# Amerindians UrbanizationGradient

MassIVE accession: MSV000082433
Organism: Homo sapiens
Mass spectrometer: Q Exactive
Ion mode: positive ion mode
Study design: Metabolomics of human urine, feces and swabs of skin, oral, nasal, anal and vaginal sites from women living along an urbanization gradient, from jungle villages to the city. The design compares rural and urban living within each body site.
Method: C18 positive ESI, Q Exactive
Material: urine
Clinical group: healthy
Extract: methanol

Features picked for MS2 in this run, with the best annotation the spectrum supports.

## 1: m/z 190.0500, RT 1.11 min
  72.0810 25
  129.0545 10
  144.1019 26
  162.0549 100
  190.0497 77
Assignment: Ion C10H8NO3+, likely [M+H]+ of C10H7NO3; structure open.
Possible structures for C10H7NO3 [M+H]+ (probability): 30% Kynurenic acid, O=C(O)c1cc(=O)c2ccccc2[nH]1; 5% 8-hydroxy-2-quinolinecarboxylic acid, O=C(O)c1ccc2cccc(O)c2n1; 65% something else

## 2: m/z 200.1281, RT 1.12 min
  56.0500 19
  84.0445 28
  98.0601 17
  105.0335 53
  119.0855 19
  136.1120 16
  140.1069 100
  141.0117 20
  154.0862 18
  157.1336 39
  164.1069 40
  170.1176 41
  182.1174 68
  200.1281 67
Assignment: Main product ions: 182.1174 C10H16NO2+, 140.1069 C8H14NO+. Ion formula probably C10H18NO3+.

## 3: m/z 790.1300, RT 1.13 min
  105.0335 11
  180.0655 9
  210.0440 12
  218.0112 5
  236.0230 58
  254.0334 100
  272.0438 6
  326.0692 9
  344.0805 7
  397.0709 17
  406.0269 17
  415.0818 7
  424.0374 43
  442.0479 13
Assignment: No annotation.

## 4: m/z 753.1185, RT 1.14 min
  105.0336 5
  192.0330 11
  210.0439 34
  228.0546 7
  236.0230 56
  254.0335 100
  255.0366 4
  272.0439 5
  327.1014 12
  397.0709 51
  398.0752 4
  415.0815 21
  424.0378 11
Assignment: Unassigned.

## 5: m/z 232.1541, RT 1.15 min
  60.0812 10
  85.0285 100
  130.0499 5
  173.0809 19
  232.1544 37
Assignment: Peaks explained: 173.0809 C8H13O4+, 130.0499 C5H8NO3+, 85.0285 C4H5O2+, 60.0812 C3H10N+. [M+H]+ of CAR 4:0, C11H21NO4 (rule-based lipid annotation). Branching and the place of the chain on the backbone are not determined.
